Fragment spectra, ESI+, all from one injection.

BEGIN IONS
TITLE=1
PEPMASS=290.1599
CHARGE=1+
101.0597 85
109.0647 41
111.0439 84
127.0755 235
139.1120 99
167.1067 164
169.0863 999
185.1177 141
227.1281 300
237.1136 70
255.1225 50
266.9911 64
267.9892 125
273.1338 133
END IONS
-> Ion formula C13H24NO6+; adduct and structure open. Retention time: 0.2 min.
Annotated peaks: 101.0597 = C5H9O2+ loss of C8H15NO4; 109.0647 = C7H9O+ loss of C6H15NO5; 111.0439 = C6H7O2+ loss of C7H17NO4; 127.0755 = C7H11O2+ loss of C6H13NO4; 139.1120 = C9H15O+ loss of C4H9NO5; 167.1067 = C10H15O2+ loss of C3H9NO4; 169.0863 = C9H13O3+ loss of C4H11NO3; 185.1177 = C10H17O3+ loss of C3H7NO3; 227.1281 = C12H19O4+ loss of CH5NO2; 237.1136 = C13H17O4+ loss of 2 H2O + NH3; 255.1225 = C13H19O5+ loss of H2O + NH3; 273.1338 = C13H21O6+ loss of NH3

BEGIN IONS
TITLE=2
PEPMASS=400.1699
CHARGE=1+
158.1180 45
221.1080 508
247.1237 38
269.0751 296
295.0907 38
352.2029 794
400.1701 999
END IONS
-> [M+H]+, C21H25N3O3S, [O-][S+]1c2ccccc2N=C(N2CCN(CCOCCO)CC2)c2ccccc21, Quetiapine Sulfoxide [level 2]. (Benzothiazepines). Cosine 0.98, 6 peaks. Retention time: 2.9 min.
Annotated peaks: 158.1180 = C8H16NO2+; 221.1080 = C15H13N2+ loss of C6H13NO3S; 247.1237 = C17H15N2+ loss of C4H11NO3S; 269.0751 = C15H13N2OS+ loss of C6H13NO2; 295.0907 = C17H15N2OS+ loss of C4H11NO2; 352.2029 = C21H26N3O2+ loss of OS; 400.1701 = C21H26N3O3S+ precursor

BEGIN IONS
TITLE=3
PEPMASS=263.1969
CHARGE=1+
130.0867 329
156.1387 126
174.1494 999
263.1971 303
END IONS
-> C12H27N2O4+; most likely C12H26N2O4 as [M+H]+. No structure assigned. Retention time: 3.0 min.
Annotated peaks: 130.0867 = C6H12NO2+ loss of C6H15NO2; 156.1387 = C9H18NO+ loss of C3H9NO3; 174.1494 = C9H20NO2+ loss of C3H7NO2; 263.1971 = C12H27N2O4+ precursor

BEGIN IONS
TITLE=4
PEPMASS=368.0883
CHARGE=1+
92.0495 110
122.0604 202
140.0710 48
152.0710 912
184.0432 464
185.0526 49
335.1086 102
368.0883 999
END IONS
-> [M+H]+, C16H15F2N3O3S, COc1ccnc(CSc2nc3cc(OC(F)F)ccc3[nH]2)c1OC, Pantoprazole sulfide [level 2]. Retention time: 3.1 min.
Annotated peaks: 92.0495 = C6H6N+; 122.0604 = C7H8NO+; 152.0710 = C8H10NO2+ from *Cc1nccc(OC)c1OC; 184.0432 = C8H10NO2S+ from *SCc1nccc(OC)c1OC; 185.0526 = C8H7F2N2O+ from *c1nc2cc(OC(F)F)ccc2[nH]1; 335.1086 = C16H15F2N3O3+•; 368.0883 = C16H16F2N3O3S+ precursor

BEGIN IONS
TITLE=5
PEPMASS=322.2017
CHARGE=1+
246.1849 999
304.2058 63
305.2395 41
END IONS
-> Ion formula C18H28NO4+; adduct and structure open. Retention time: 3.3 min.
Annotated peaks: 246.1849 = C16H24NO+ loss of C2H4O3

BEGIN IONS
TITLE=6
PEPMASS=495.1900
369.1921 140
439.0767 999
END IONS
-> No annotation. Retention time: 4.1 min.

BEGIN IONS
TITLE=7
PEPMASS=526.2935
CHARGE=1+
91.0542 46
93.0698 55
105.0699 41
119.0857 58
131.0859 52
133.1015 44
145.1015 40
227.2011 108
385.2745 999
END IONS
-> Level 3: LPE 22:6 | C27H44NO7P | [M+H]+. Double-bond position and branching are not determined. Retention time: 6.4 min.
Annotated peaks: 91.0542 = C7H7+; 93.0698 = C7H9+; 105.0699 = C8H9+; 119.0857 = C9H11+; 131.0859 = C10H11+; 133.1015 = C10H13+; 145.1015 = C11H13+; 227.2011 = C14H27O2+; 385.2745 = C25H37O3+ loss of C2H8NO4P

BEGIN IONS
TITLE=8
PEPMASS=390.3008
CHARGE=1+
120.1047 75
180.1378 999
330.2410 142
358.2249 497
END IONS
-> Ion formula C24H40NO3+; adduct and structure open. Retention time: 9.1 min.
Annotated peaks: 180.1378 = C11H18NO+

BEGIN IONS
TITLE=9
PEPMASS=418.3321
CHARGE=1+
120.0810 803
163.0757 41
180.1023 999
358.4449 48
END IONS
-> C26H44NO3+; most likely C26H43NO3 as [M+H]+. No structure assigned. Class: Carboxylic acids and derivatives. Retention time: 11.1 min.
Candidates for C26H43NO3 [M+H]+, with the chance of each: methyl (2S)-2-(hexadecanoylamino)-3-phenylpropanoate, CCCCCCCCCCCCCCCC(=O)NC(Cc1ccccc1)C(=O)OC (in silico) 0.24; something else 0.76
Annotated peaks: 120.0810 = C8H10N+; 163.0757 = C10H11O2+; 180.1023 = C10H14NO2+

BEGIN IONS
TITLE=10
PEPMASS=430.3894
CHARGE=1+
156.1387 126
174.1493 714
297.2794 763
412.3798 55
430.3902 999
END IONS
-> C25H52NO4+; most likely C25H51NO4 as [M+H]+. No structure assigned. Class: Fatty Acyls. Retention time: 12.3 min.
Candidates for C25H51NO4 [M+H]+, with the chance of each: CCCCCCCCCCCCCCCC(=O)OC(C)CN(CC(C)O)CC(C)O (in silico) 0.17; something else 0.83
Annotated peaks: 156.1387 = C9H18NO+; 174.1493 = C9H20NO2+; 297.2794 = C19H37O2+ loss of C6H15NO2; 412.3798 = C25H50NO3+ loss of H2O; 430.3902 = C25H52NO4+ precursor

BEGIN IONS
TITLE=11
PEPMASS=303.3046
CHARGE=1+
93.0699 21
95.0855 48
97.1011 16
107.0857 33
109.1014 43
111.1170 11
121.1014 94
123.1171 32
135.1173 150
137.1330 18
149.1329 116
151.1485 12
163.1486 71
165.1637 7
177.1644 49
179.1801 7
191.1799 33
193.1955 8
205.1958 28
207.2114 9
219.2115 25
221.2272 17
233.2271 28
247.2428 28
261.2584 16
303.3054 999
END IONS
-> Ion formula C22H39+; adduct and structure open. Retention time: 13.8 min.
Candidates for C22H38 [M+H]+, with the chance of each: CCC=CCC=CCC=CCC=CCCCCCCCCC (in silico) 0.11; something else 0.89
Annotated peaks: 93.0699 = C7H9+; 95.0855 = C7H11+; 97.1011 = C7H13+; 107.0857 = C8H11+ loss of C14H28; 109.1014 = C8H13+ loss of C14H26; 111.1170 = C8H15+ loss of C14H24; 121.1014 = C9H13+ loss of C13H26; 123.1171 = C9H15+ loss of C13H24; 135.1173 = C10H15+ loss of C12H24; 137.1330 = C10H17+ loss of C12H22; 149.1329 = C11H17+ loss of C11H22; 151.1485 = C11H19+ loss of C11H20; 163.1486 = C12H19+ loss of C10H20; 165.1637 = C12H21+ loss of C10H18; 177.1644 = C13H21+ loss of C9H18; 179.1801 = C13H23+ loss of C9H16; 191.1799 = C14H23+ loss of C8H16; 193.1955 = C14H25+ loss of C8H14; 205.1958 = C15H25+ loss of C7H14; 207.2114 = C15H27+ loss of C7H12; 219.2115 = C16H27+ loss of C6H12; 221.2272 = C16H29+ loss of C6H10; 233.2271 = C17H29+ loss of C5H10; 247.2428 = C18H31+ loss of C4H8; 261.2584 = C19H33+ loss of C3H6; 303.3054 = C22H39+ precursor

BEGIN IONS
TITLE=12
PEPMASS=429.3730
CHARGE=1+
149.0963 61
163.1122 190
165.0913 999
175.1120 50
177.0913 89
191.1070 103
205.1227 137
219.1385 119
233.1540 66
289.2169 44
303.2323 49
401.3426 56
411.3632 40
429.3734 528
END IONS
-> Ion formula C29H49O2+; adduct and structure open. Class: Prenol lipids. Retention time: 15.8 min.
Annotated peaks: 149.0963 = C10H13O+; 163.1122 = C11H15O+; 165.0913 = C10H13O2+; 175.1120 = C12H15O+; 177.0913 = C11H13O2+; 191.1070 = C12H15O2+; 205.1227 = C13H17O2+; 219.1385 = C14H19O2+; 233.1540 = C15H21O2+ loss of C14H28; 289.2169 = C19H29O2+ loss of C10H20; 303.2323 = C20H31O2+ loss of C9H18; 401.3426 = C27H45O2+ loss of C2H4; 411.3632 = C29H47O+ loss of H2O; 429.3734 = C29H49O2+ precursor

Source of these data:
Acquired on: LTQ Velos ETD
Sample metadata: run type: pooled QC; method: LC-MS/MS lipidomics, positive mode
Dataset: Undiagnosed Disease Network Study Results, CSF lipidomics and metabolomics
